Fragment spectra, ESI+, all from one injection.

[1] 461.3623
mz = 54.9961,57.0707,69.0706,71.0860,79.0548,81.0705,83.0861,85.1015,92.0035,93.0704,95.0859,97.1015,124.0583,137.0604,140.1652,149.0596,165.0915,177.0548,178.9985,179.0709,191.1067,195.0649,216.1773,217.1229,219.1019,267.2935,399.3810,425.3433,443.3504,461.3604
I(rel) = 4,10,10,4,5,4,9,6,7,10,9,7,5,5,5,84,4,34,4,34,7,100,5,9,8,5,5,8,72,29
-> Tentative composition C29H49O4+. Likely class: Prenol lipids. It comes off at 7.2 min.
Peak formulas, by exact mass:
  57.0707 = C4H9+
  69.0706 = C5H9+
  71.0860 = C5H11+
  79.0548 = C6H7+
  81.0705 = C6H9+
  83.0861 = C6H11+
  85.1015 = C6H13+
  93.0704 = C7H9+
  95.0859 = C7H11+
  97.1015 = C7H13+
  137.0604 = C8H9O2+
  149.0596 = C9H9O2+
  165.0915 = C10H13O2+
  177.0548 = C10H9O3+
  179.0709 = C10H11O3+
  191.1067 = C12H15O2+
  195.0649 = C10H11O4+
  217.1229 = C14H17O2+
  219.1019 = C13H15O3+
  425.3433 = C29H45O2+
  443.3504 = C29H47O3+
  461.3604 = C29H49O4+ precursor

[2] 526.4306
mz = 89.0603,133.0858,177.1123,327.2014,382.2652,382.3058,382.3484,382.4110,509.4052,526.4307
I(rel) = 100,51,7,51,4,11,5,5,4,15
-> C27H60NO8+; most likely C27H56O8 as [M+NH4]+. No structure assigned. Likely class: Organooxygen compounds. It comes off at 7.2 min.
Peak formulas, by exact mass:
  327.2014 = C14H31O8+
  526.4307 = C27H60NO8+ precursor
Candidates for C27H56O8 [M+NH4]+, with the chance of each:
  CCCCCCCCCCCCCOCCOCCOCCOCCOCCOCCOCCO 0.19
  CCCCCCCCCCCC(C)OCCOCCOCCOCCOCCOCCOCCO (in silico) 0.10
  something else 0.71

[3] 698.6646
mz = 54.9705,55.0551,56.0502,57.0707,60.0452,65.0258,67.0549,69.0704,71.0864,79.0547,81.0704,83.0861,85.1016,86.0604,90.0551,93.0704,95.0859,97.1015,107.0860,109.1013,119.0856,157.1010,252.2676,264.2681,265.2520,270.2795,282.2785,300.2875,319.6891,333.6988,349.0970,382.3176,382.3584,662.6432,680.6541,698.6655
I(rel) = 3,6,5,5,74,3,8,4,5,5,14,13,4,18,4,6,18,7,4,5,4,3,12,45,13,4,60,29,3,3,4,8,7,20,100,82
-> C43H88NO5+; most likely C43H87NO5 as [M+H]+. No structure assigned. Likely class: Sphingolipids. It comes off at 7.2 min.
Peak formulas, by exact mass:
  55.0551 = C4H7+
  56.0502 = C3H6N+
  57.0707 = C4H9+
  60.0452 = C2H6NO+
  67.0549 = C5H7+
  71.0864 = C5H11+
  79.0547 = C6H7+
  81.0704 = C6H9+
  83.0861 = C6H11+
  86.0604 = C4H8NO+
  93.0704 = C7H9+
  95.0859 = C7H11+
  97.1015 = C7H13+
  109.1013 = C8H13+
  119.0856 = C9H11+
  252.2676 = C17H34N+
  264.2681 = C18H34N+
  265.2520 = C18H33O+
  270.2795 = C17H36NO+
  282.2785 = C18H36NO+
  662.6432 = C43H84NO3+
  680.6541 = C43H86NO4+
  698.6655 = C43H88NO5+ precursor

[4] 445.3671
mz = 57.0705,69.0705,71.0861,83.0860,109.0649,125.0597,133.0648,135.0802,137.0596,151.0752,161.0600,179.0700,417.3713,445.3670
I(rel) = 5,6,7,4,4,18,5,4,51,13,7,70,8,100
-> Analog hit: alpha-TOCHOPHERYL ACETATE | CC(=O)Oc1c(C)c(C)c2c(c1C)CCC(C)(CCCC(C)CCCC(C)CCCC(C)C)O2 | [M+H]+ | delta -28.0313 | -C2H4. 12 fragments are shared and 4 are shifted. That gives C29H48O3 ([M+H]+). The link is tentative. It comes off at 7.2 min.
Peak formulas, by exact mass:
  57.0705 = C4H9+
  69.0705 = C5H9+
  71.0861 = C5H11+
  83.0860 = C6H11+
  109.0649 = C7H9O+
  125.0597 = C7H9O2+
  133.0648 = C9H9O+
  135.0802 = C9H11O+
  137.0596 = C8H9O2+
  151.0752 = C9H11O2+
  179.0700 = C10H11O3+
  445.3670 = C29H49O3+ precursor

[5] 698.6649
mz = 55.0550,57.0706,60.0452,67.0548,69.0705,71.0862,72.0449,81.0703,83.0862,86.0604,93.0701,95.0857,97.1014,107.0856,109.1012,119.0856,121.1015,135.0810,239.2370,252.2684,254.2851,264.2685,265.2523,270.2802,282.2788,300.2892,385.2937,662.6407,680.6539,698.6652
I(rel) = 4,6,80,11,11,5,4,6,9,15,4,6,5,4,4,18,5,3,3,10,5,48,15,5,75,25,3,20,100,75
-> C43H88NO5+; most likely C43H87NO5 as [M+H]+. No structure assigned. Likely class: Sphingolipids. It comes off at 7.2 min.
Peak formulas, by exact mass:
  57.0706 = C4H9+
  60.0452 = C2H6NO+
  67.0548 = C5H7+
  69.0705 = C5H9+
  71.0862 = C5H11+
  72.0449 = C3H6NO+
  81.0703 = C6H9+
  83.0862 = C6H11+
  86.0604 = C4H8NO+
  93.0701 = C7H9+
  95.0857 = C7H11+
  97.1014 = C7H13+
  107.0856 = C8H11+
  109.1012 = C8H13+
  119.0856 = C9H11+
  121.1015 = C9H13+
  252.2684 = C17H34N+
  254.2851 = C17H36N+
  264.2685 = C18H34N+
  265.2523 = C18H33O+
  270.2802 = C17H36NO+
  282.2788 = C18H36NO+
  300.2892 = C18H38NO2+
  680.6539 = C43H86NO4+
  698.6652 = C43H88NO5+ precursor

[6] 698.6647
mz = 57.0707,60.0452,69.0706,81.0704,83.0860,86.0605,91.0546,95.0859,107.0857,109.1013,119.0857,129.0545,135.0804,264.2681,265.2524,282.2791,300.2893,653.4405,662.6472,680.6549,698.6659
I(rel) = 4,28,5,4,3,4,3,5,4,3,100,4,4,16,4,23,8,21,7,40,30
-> C43H88NO5+; most likely C43H87NO5 as [M+H]+. No structure assigned. Likely class: Sphingolipids. It comes off at 7.3 min.
Peak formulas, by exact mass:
  60.0452 = C2H6NO+
  69.0706 = C5H9+
  86.0605 = C4H8NO+
  95.0859 = C7H11+
  119.0857 = C9H11+
  264.2681 = C18H34N+
  282.2791 = C18H36NO+
  300.2893 = C18H38NO2+
  662.6472 = C43H84NO3+
  680.6549 = C43H86NO4+
  698.6659 = C43H88NO5+ precursor

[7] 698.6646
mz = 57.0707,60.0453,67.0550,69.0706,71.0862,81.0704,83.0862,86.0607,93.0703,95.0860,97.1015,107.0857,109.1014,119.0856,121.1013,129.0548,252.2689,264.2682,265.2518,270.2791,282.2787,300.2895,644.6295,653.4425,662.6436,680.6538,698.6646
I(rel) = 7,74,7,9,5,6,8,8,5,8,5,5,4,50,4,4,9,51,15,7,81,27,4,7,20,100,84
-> C43H88NO5+; most likely C43H87NO5 as [M+H]+. No structure assigned. Likely class: Sphingolipids. It comes off at 7.3 min.
Peak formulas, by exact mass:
  57.0707 = C4H9+
  60.0453 = C2H6NO+
  67.0550 = C5H7+
  69.0706 = C5H9+
  71.0862 = C5H11+
  81.0704 = C6H9+
  83.0862 = C6H11+
  86.0607 = C4H8NO+
  93.0703 = C7H9+
  95.0860 = C7H11+
  97.1015 = C7H13+
  107.0857 = C8H11+
  109.1014 = C8H13+
  119.0856 = C9H11+
  121.1013 = C9H13+
  129.0548 = C6H9O3+
  252.2689 = C17H34N+
  264.2682 = C18H34N+
  265.2518 = C18H33O+
  270.2791 = C17H36NO+
  282.2787 = C18H36NO+
  300.2895 = C18H38NO2+
  662.6436 = C43H84NO3+
  680.6538 = C43H86NO4+
  698.6646 = C43H88NO5+ precursor

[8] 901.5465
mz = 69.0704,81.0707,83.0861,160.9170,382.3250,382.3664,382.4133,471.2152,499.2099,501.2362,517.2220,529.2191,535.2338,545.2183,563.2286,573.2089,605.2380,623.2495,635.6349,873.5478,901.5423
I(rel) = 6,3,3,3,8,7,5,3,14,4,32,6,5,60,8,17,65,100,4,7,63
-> No annotation. It comes off at 7.4 min.

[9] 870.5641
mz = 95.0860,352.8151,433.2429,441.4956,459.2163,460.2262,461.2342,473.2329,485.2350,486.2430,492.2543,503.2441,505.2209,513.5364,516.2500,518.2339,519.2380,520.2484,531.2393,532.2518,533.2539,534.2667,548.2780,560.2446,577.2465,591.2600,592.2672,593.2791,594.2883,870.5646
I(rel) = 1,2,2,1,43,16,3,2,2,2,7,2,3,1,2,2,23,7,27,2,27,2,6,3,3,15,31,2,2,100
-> No confident match or formula. It comes off at 7.4 min.

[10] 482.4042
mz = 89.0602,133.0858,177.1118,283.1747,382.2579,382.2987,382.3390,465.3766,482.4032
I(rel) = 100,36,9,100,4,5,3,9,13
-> C25H56NO7+; most likely C25H52O7 as [M+NH4]+. No structure assigned. Likely class: Organooxygen compounds. It comes off at 7.4 min.
Peak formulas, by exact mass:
  283.1747 = C12H27O7+
  465.3766 = C25H53O7+
  482.4032 = C25H56NO7+ precursor
Candidates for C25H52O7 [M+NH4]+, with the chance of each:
  CCCCCCCCCCCCCOCCOCCOCCOCCOCCOCCO 0.28
  CCCCCCCCCCCC(C)OCCOCCOCCOCCOCCOCCO (in silico) 0.06
  something else 0.66

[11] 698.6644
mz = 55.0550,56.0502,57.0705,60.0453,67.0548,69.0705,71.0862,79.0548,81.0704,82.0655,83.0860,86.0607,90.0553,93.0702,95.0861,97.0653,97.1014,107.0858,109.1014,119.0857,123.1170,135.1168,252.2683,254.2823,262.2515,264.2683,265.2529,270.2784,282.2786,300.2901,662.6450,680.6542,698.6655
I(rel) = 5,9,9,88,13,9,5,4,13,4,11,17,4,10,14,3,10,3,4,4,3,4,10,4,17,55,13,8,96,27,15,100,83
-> C43H88NO5+; most likely C43H87NO5 as [M+H]+. No structure assigned. Likely class: Sphingolipids. It comes off at 7.4 min.
Peak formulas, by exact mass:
  55.0550 = C4H7+
  56.0502 = C3H6N+
  57.0705 = C4H9+
  60.0453 = C2H6NO+
  67.0548 = C5H7+
  69.0705 = C5H9+
  71.0862 = C5H11+
  81.0704 = C6H9+
  82.0655 = C5H8N+
  83.0860 = C6H11+
  86.0607 = C4H8NO+
  93.0702 = C7H9+
  95.0861 = C7H11+
  97.1014 = C7H13+
  109.1014 = C8H13+
  252.2683 = C17H34N+
  264.2683 = C18H34N+
  265.2529 = C18H33O+
  270.2784 = C17H36NO+
  282.2786 = C18H36NO+
  300.2901 = C18H38NO2+
  662.6450 = C43H84NO3+
  680.6542 = C43H86NO4+
  698.6655 = C43H88NO5+ precursor

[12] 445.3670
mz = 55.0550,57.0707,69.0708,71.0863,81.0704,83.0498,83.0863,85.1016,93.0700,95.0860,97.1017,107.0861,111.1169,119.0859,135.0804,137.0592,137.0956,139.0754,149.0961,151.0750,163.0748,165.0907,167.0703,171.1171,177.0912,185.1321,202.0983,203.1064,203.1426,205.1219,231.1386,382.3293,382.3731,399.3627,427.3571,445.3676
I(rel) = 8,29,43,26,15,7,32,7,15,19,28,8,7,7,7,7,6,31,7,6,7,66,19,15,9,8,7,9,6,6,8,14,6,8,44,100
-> The ion is C29H49O3+. It comes off at 7.4 min.
Peak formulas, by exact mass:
  55.0550 = C4H7+
  57.0707 = C4H9+
  69.0708 = C5H9+
  71.0863 = C5H11+
  81.0704 = C6H9+
  83.0498 = C5H7O+
  83.0863 = C6H11+
  85.1016 = C6H13+
  93.0700 = C7H9+
  95.0860 = C7H11+
  97.1017 = C7H13+
  107.0861 = C8H11+
  111.1169 = C8H15+
  119.0859 = C9H11+
  135.0804 = C9H11O+
  137.0592 = C8H9O2+
  137.0956 = C9H13O+
  139.0754 = C8H11O2+
  149.0961 = C10H13O+
  151.0750 = C9H11O2+
  163.0748 = C10H11O2+
  165.0907 = C10H13O2+
  167.0703 = C9H11O3+
  171.1171 = C13H15+
  177.0912 = C11H13O2+
  185.1321 = C14H17+
  202.0983 = C13H14O2+•
  203.1064 = C13H15O2+
  203.1426 = C14H19O+
  205.1219 = C13H17O2+
  231.1386 = C15H19O2+
  399.3627 = C28H47O+
  427.3571 = C29H47O2+
  445.3676 = C29H49O3+ precursor

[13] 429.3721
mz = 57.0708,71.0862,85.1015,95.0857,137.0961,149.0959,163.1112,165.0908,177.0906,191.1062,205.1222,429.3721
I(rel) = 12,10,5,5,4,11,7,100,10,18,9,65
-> The ion is C29H49O2+. Likely class: Prenol lipids. It comes off at 7.4 min.
Peak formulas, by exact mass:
  57.0708 = C4H9+
  71.0862 = C5H11+
  85.1015 = C6H13+
  95.0857 = C7H11+
  149.0959 = C10H13O+
  163.1112 = C11H15O+
  165.0908 = C10H13O2+
  177.0906 = C11H13O2+
  191.1062 = C12H15O2+
  205.1222 = C13H17O2+
  429.3721 = C29H49O2+ precursor
Candidates, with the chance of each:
  Cc1c(C)c2c(c(C)c1O)C=CC(C)(CCCC(C)CCCC(C)CCCC(C)C)O2 as [M+H]+ 0.12
  Tocopherylquinone, CC1=C(C)C(=O)C(CCC(C)(O)CCCC(C)CCCC(C)CCCC(C)C)=C(C)C1=O as [M+H-H2O]+ 0.09
  Cc1c(C)c2c(c(C)c1O)CCC(C)(CCCC(C)CCCC(C)CCCC(C)(C)O)O2 as [M+H-H2O]+ 0.04
  13-hydroxy-alpha-tocopherol, Cc1c(C)c2c(c(C)c1O)CCC(C)(CCCC(C)CCCC(C)CCCC(C)CO)O2 as [M+H-H2O]+ 0.03
  something else 0.72

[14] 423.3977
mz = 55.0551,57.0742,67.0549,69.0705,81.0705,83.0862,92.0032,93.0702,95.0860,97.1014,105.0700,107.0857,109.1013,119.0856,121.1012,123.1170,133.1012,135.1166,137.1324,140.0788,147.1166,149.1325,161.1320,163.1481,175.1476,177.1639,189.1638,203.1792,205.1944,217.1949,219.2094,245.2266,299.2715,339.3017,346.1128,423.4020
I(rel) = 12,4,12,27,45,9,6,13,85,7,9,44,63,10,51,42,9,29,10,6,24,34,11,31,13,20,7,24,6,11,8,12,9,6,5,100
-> The ion is C31H51+. It comes off at 7.4 min.
Peak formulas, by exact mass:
  55.0551 = C4H7+
  67.0549 = C5H7+
  69.0705 = C5H9+
  81.0705 = C6H9+
  83.0862 = C6H11+
  93.0702 = C7H9+
  95.0860 = C7H11+
  97.1014 = C7H13+
  105.0700 = C8H9+
  107.0857 = C8H11+
  109.1013 = C8H13+
  119.0856 = C9H11+
  121.1012 = C9H13+
  123.1170 = C9H15+
  133.1012 = C10H13+
  135.1166 = C10H15+
  137.1324 = C10H17+
  147.1166 = C11H15+
  149.1325 = C11H17+
  161.1320 = C12H17+
  163.1481 = C12H19+
  175.1476 = C13H19+
  177.1639 = C13H21+
  189.1638 = C14H21+
  203.1792 = C15H23+
  205.1944 = C15H25+
  217.1949 = C16H25+
  245.2266 = C18H29+
  423.4020 = C31H51+ precursor

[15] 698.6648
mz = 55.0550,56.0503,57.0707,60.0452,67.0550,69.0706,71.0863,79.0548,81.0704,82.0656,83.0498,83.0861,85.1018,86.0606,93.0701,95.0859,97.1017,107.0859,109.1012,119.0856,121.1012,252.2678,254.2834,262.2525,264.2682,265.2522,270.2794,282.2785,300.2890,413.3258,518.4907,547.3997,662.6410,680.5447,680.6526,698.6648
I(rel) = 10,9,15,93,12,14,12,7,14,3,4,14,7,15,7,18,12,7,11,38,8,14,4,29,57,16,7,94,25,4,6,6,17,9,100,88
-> C43H88NO5+; most likely C43H87NO5 as [M+H]+. No structure assigned. Likely class: Sphingolipids. It comes off at 7.5 min.
Peak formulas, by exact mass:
  55.0550 = C4H7+
  56.0503 = C3H6N+
  57.0707 = C4H9+
  60.0452 = C2H6NO+
  67.0550 = C5H7+
  69.0706 = C5H9+
  71.0863 = C5H11+
  79.0548 = C6H7+
  81.0704 = C6H9+
  83.0861 = C6H11+
  85.1018 = C6H13+
  86.0606 = C4H8NO+
  93.0701 = C7H9+
  95.0859 = C7H11+
  97.1017 = C7H13+
  107.0859 = C8H11+
  109.1012 = C8H13+
  119.0856 = C9H11+
  121.1012 = C9H13+
  252.2678 = C17H34N+
  262.2525 = C18H32N+
  264.2682 = C18H34N+
  265.2522 = C18H33O+
  270.2794 = C17H36NO+
  282.2785 = C18H36NO+
  300.2890 = C18H38NO2+
  680.6526 = C43H86NO4+
  698.6648 = C43H88NO5+ precursor

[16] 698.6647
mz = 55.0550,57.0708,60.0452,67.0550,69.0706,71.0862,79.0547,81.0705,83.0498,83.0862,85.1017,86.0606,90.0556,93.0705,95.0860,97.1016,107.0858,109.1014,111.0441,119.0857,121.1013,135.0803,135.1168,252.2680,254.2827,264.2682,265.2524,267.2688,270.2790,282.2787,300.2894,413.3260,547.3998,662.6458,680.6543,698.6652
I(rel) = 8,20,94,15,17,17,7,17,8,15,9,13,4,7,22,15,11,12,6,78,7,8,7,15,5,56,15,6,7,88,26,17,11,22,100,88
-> C43H88NO5+; most likely C43H87NO5 as [M+H]+. No structure assigned. Likely class: Sphingolipids. It comes off at 7.5 min.
Peak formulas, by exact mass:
  55.0550 = C4H7+
  57.0708 = C4H9+
  60.0452 = C2H6NO+
  67.0550 = C5H7+
  69.0706 = C5H9+
  71.0862 = C5H11+
  79.0547 = C6H7+
  81.0705 = C6H9+
  83.0498 = C5H7O+
  83.0862 = C6H11+
  85.1017 = C6H13+
  86.0606 = C4H8NO+
  93.0705 = C7H9+
  95.0860 = C7H11+
  97.1016 = C7H13+
  107.0858 = C8H11+
  109.1014 = C8H13+
  111.0441 = C6H7O2+
  119.0857 = C9H11+
  121.1013 = C9H13+
  135.0803 = C9H11O+
  135.1168 = C10H15+
  252.2680 = C17H34N+
  264.2682 = C18H34N+
  265.2524 = C18H33O+
  267.2688 = C18H35O+
  270.2790 = C17H36NO+
  282.2787 = C18H36NO+
  300.2894 = C18H38NO2+
  662.6458 = C43H84NO3+
  680.6543 = C43H86NO4+
  698.6652 = C43H88NO5+ precursor

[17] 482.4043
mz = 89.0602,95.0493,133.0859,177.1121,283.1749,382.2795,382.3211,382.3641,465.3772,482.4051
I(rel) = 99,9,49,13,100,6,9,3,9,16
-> C25H56NO7+; most likely C25H52O7 as [M+NH4]+. No structure assigned. Likely class: Organooxygen compounds. It comes off at 7.5 min.
Peak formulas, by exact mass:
  95.0493 = C6H7O+
  283.1749 = C12H27O7+
  382.2795 = C18H40NO7+
  465.3772 = C25H53O7+
  482.4051 = C25H56NO7+ precursor
Candidates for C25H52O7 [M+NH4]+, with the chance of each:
  CCCCCCCCCCCCCOCCOCCOCCOCCOCCOCCO 0.28
  CCCCCCCCCCCC(C)OCCOCCOCCOCCOCCOCCO (in silico) 0.06
  something else 0.66

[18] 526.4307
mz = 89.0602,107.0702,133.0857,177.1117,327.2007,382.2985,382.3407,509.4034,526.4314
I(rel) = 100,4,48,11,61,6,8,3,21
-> C27H60NO8+; most likely C27H56O8 as [M+NH4]+. No structure assigned. Likely class: Organooxygen compounds. It comes off at 7.6 min.
Peak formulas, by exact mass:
  107.0702 = C4H11O3+
  327.2007 = C14H31O8+
  526.4314 = C27H60NO8+ precursor
Candidates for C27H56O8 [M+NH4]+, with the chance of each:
  CCCCCCCCCCCCCOCCOCCOCCOCCOCCOCCOCCO 0.19
  CCCCCCCCCCCC(C)OCCOCCOCCOCCOCCOCCOCCO (in silico) 0.10
  something else 0.71

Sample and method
Organism: Ichnocarpus frutescens
MS platform: Q Exactive
This injection: method: Q Exactive, reverse phase C18, ESI positive; extract: ethyl acetate (100%); material: leaves
Study: sdiv ecometabolomics toydataset
Tags: ecometabolomics
